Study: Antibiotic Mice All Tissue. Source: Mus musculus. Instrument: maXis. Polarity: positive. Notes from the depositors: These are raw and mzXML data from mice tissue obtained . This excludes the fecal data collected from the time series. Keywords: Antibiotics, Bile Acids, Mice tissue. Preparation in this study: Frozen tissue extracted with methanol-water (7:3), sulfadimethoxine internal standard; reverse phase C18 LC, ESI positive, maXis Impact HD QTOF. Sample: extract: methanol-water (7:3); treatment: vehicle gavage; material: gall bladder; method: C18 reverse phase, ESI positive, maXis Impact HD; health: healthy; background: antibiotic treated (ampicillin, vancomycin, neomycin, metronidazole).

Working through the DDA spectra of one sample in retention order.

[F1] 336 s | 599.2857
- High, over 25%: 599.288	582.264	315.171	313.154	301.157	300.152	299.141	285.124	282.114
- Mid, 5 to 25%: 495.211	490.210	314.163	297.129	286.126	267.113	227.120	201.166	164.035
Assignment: Ion formula C34H39N4O6+; adduct and structure open. Class: Tetrapyrroles and derivatives.
Peak assignments: 599.288 = precursor | 495.211 = C30H29N3O4+• | 490.210 = C31H28N3O3+ | 315.171 = C21H21N3+• | 314.163 = C21H20N3+ | 313.154 = C18H21N2O3+ | 301.157 = C22H21O+ | 299.141 = C22H19O+ | 285.124 = C19H15N3+• | 282.114 = C20H14N2+•
Candidates for C34H38N4O6 [M+H]+, with the chance of each: C=CC1=C(C)C(=Cc2[nH]c(Cc3[nH]c(C=C4NC(=O)C(C)=C4C=C)c(C)c3CCC(=O)O)c(CCC(=O)OC)c2C)NC1=O 0.05 | CN1CCC23c4c5ccc(O)c4OC2C(=NN=C2CCC4(O)C6Cc7ccc(O)c8c7C4(CCN6C)C2O8)CCC3(O)C1C5 0.04 | C=CC1=C(C)C(=O)NC1=Cc1[nH]c(C(C)c2[nH]c(C=C3NC(=O)C(C)=C3C=C)c(C)c2CCC(=O)O)c(CCC(=O)O)c1C 0.04 | C=CC1=C(C)C(=O)NC1=Cc1[nH]c(Cc2[nH]c(C=C3NC(=O)C(C)=C3C=C)c(C)c2CCC(=O)OC)c(CCC(=O)O)c1C 0.04 | other 0.83

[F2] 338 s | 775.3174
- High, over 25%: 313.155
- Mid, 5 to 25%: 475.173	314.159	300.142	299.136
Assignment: Ion C40H47N4O12+, likely [M+H]+ of C40H46N4O12; structure open.
Peak assignments: 313.155 = C21H19N3+• | 300.142 = C14H22NO6+ | 299.136 = C14H21NO6+•

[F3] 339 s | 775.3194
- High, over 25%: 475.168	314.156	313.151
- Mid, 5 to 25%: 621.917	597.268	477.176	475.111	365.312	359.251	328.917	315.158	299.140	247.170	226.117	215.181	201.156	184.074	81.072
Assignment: Ion C40H47N4O12+, likely [M+H]+ of C40H46N4O12; structure open. Class: Tetrapyrroles and derivatives.
Peak assignments: 475.168 = C23H27N2O9+ | 475.111 = C25H19N2O8+ | 359.251 = C18H35N2O5+ | 313.151 = C15H23NO6+• | 226.117 = C10H16N3O3+

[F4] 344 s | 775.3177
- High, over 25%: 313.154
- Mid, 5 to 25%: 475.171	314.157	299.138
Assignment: Ion C40H47N4O12+, likely [M+H]+ of C40H46N4O12; structure open.
Peak assignments: 313.154 = C18H21N2O3+ | 299.138 = C17H19N2O3+

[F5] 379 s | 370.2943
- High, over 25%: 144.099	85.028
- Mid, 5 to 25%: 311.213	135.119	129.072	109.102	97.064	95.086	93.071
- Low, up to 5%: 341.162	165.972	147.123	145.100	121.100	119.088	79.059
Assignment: Ion formula C21H40NO4+; adduct and structure open.
Peak assignments: 121.100 = C9H13+ | 97.064 = C6H9O+ | 85.028 = C4H5O2+

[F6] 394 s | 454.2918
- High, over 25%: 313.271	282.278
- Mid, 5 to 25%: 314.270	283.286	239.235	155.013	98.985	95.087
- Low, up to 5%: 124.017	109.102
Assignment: LPE 16:0, C21H44NO7P, [M+H]+; lysophosphatidylethanolamine by its class-specific fragments. Branching and the place of the chain on the backbone are not determined.
Peak assignments: 313.271 = C19H37O3+ | 282.278 = C18H36NO+ | 98.985 = H4O4P+

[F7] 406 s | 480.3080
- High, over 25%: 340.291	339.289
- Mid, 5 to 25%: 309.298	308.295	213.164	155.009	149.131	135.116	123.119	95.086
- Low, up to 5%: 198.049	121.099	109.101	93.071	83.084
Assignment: lysophosphatidylethanolamine; LPE 18:1; C23H46NO7P; [M+H]+.
Peak assignments: 339.289 = C21H39O3+ | 213.164 = C16H21+ | 155.009 = C3H8O5P+ | 149.131 = C11H17+ | 135.116 = C10H15+ | 109.101 = C8H13+ | 95.086 = C7H11+ | 83.084 = C6H11+

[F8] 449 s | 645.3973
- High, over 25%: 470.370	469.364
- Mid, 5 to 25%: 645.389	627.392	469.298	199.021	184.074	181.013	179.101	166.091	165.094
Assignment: Ion C35H58NaO9+, likely [M+Na]+ of C35H58O9; structure open.
Peak assignments: 645.389 = precursor | 469.364 = C29H50NaO3+ | 181.013 = C8H5O5+

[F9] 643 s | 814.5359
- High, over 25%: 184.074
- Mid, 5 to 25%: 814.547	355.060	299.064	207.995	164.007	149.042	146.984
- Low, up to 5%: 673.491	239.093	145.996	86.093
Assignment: Ion formula C45H78NNaO8P+; adduct and structure open. Class: Glycerophospholipids. This ion alone may not settle the call.
Peak assignments: 299.064 = C11H17NaO6P+ | 184.074 = C12H10NO+ | 164.007 = C2H8NNaO4P+ | 146.984 = C4H4O4P+

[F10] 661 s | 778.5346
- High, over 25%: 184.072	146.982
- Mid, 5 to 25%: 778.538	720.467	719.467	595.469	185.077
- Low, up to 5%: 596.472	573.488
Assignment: [M+H]+ of PC 36:6, C44H76NO8P.
Peak assignments: 778.538 = precursor | 184.072 = C5H15NO4P+

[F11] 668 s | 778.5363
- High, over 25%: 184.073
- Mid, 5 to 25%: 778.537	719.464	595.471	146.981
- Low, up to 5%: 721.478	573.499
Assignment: [M+H]+ of PC 36:6, C44H76NO8P.
Peak assignments: 778.537 = precursor | 721.478 = C41H70O8P+ (C3H7N lost) | 719.464 = C41H68O8P+ (C3H9N lost) | 184.073 = C5H15NO4P+

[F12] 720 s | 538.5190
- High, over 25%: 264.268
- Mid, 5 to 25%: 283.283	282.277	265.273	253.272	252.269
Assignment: [M+H]+ of Cer 18:1;O2/16:0, C34H67NO3 (rule-based lipid annotation).
Peak assignments: 282.277 = C18H36NO+ | 264.268 = C18H34N+

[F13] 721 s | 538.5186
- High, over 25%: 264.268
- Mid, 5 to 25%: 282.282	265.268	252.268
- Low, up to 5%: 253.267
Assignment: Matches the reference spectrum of Cer 18:1;O2/16:0: C34H67NO3, ion [M+H]+. Double-bond positions are not determined.
Peak assignments: 264.268 = C18H34N+ | 252.268 = C17H34N+

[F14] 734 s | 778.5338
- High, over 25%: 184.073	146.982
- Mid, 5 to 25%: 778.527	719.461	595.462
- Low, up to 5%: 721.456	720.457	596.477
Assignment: [M+H]+ of PC 36:6, C44H76NO8P.
Peak assignments: 778.527 = precursor | 720.457 = C40H67NO8P+ (C4H10 lost) | 719.461 = C41H68O8P+ (C3H9N lost) | 184.073 = C5H15NO4P+

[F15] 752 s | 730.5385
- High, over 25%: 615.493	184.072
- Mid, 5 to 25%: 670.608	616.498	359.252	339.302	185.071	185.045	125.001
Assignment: PC 32:2, C40H76NO8P, [M+H]+; phosphatidylcholine by its class-specific fragments.
Peak assignments: 615.493 = C39H67O5+ | 339.302 = C25H39+ | 184.072 = C5H15NO4P+

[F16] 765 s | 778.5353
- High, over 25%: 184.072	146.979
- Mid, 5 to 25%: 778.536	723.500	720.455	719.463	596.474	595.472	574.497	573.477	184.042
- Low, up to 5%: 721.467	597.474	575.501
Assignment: [M+H]+ of PC 36:6, C44H76NO8P.
Peak assignments: 778.536 = precursor | 720.455 = C40H67NO8P+ (C4H10 lost) | 719.463 = C41H68O8P+ (C3H9N lost) | 595.472 = C42H61NO+• | 575.501 = C37H67O4+ | 574.497 = C40H64NO+ | 184.072 = C5H15NO4P+
